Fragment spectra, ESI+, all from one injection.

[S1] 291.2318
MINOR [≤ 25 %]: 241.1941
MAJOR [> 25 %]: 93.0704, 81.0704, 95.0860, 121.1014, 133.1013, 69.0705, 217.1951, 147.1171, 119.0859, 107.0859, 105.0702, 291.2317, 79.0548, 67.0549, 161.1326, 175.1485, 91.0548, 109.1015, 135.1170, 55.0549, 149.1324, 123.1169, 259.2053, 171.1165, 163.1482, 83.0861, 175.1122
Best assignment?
The ion is C19H31O2+. Estimated probability 1.00. It comes off at 727 s.
Peaks:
291.2317 C19H31O2+ (precursor)
217.1951 C16H25+
175.1485 C13H19+
175.1122 C12H15O+
163.1482 C12H19+
161.1326 C12H17+
149.1324 C11H17+
147.1171 C11H15+
135.1170 C10H15+
133.1013 C10H13+
123.1169 C9H15+
121.1014 C9H13+
119.0859 C9H11+
109.1015 C8H13+
107.0859 C8H11+
105.0702 C8H9+
95.0860 C7H11+
93.0704 C7H9+
91.0548 C7H7+
83.0861 C6H11+
81.0704 C6H9+
79.0548 C6H7+
69.0705 C5H9+
67.0549 C5H7+
55.0549 C4H7+

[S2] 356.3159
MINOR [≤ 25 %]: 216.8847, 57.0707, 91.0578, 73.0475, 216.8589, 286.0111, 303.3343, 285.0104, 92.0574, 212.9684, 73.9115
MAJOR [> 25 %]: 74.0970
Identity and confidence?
The ion is C21H42NO3+. Estimated probability 0.99. It comes off at 728 s.
Peaks:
74.0970 C4H12N+
57.0707 C4H9+

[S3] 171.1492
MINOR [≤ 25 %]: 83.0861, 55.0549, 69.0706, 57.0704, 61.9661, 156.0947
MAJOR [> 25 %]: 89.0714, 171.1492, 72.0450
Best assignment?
Likely formula C9H18N2O ([M+H]+, ion C9H19N2O+). Estimated probability 0.90. It comes off at 729 s.
Peaks:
171.1492 C9H19N2O+ (precursor)
89.0714 C3H9N2O+
83.0861 C6H11+
72.0450 C3H6NO+
55.0549 C4H7+
Chance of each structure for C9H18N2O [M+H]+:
3-Cyclohexyl-1,1-dimethylurea, CN(C)C(=O)NC1CCCCC1 0.28
something else 0.72

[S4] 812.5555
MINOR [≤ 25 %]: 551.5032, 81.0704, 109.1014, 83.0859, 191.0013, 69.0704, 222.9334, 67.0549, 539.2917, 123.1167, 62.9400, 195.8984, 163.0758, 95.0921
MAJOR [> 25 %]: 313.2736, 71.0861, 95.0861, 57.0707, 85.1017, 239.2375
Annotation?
SQDG 16:0_16:0, C41H78O12S, [M+NH4]+; sulfoquinovosyldiacylglycerol by its class-specific fragments. It comes off at 730 s.
Peaks:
239.2375 C16H31O+
191.0013 C6H7O5S+
163.0758 C10H11O2+
123.1167 C9H15+
109.1014 C8H13+
95.0861 C7H11+
85.1017 C6H13+
83.0859 C6H11+
81.0704 C6H9+
71.0861 C5H11+
69.0704 C5H9+
67.0549 C5H7+
57.0707 C4H9+

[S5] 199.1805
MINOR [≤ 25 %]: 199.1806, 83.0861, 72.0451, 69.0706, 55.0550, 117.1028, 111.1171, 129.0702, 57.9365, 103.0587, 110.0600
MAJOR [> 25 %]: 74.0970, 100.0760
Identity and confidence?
Likely formula C11H22N2O ([M+H]+, ion C11H23N2O+). Likely class: Organic carbonic acids and derivatives. Estimated probability 0.96. It comes off at 731 s.
Peaks:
199.1806 C11H23N2O+ (precursor)
100.0760 C5H10NO+
83.0861 C6H11+
74.0970 C4H12N+
72.0451 C3H6NO+
69.0706 C5H9+
55.0550 C4H7+
Chance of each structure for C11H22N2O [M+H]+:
3-cyclohexyl-1,1-diethylurea, CCN(CC)C(=O)NC1CCCCC1 0.20
something else 0.80

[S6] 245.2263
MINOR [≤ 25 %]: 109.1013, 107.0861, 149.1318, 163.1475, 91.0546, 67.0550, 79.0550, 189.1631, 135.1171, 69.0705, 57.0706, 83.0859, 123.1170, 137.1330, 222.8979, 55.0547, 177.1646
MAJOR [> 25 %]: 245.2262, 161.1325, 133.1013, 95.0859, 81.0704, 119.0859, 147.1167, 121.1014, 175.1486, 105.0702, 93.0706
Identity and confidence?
The ion is C18H29+. Estimated probability 1.00. It comes off at 733 s.
Peaks:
245.2262 C18H29+ (precursor)
177.1646 C13H21+
175.1486 C13H19+
161.1325 C12H17+
147.1167 C11H15+
137.1330 C10H17+
135.1171 C10H15+
133.1013 C10H13+
123.1170 C9H15+
121.1014 C9H13+
119.0859 C9H11+
109.1013 C8H13+
107.0861 C8H11+
105.0702 C8H9+
95.0859 C7H11+
93.0706 C7H9+
91.0546 C7H7+
83.0859 C6H11+
81.0704 C6H9+
79.0550 C6H7+
69.0705 C5H9+
67.0550 C5H7+
57.0706 C4H9+
55.0547 C4H7+

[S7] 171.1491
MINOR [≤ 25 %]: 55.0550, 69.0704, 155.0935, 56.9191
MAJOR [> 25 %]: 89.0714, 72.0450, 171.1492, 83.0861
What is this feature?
Likely formula C9H18N2O ([M+H]+, ion C9H19N2O+). Estimated probability 0.90. It comes off at 734 s.
Peaks:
171.1492 C9H19N2O+ (precursor)
89.0714 C3H9N2O+
83.0861 C6H11+
72.0450 C3H6NO+
55.0550 C4H7+
Chance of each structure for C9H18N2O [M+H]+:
3-Cyclohexyl-1,1-dimethylurea, CN(C)C(=O)NC1CCCCC1 0.28
something else 0.72

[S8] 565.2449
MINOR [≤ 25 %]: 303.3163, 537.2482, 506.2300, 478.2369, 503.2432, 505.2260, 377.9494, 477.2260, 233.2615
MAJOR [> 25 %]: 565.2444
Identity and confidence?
Not annotated. It comes off at 736 s.

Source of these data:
Organism: Synechococcus sp. PCC 7502
Instrument: Q Exactive HF
Sample: setting: shaking flask culture; extract: solid phase extraction; material: culture supernatant
Dataset: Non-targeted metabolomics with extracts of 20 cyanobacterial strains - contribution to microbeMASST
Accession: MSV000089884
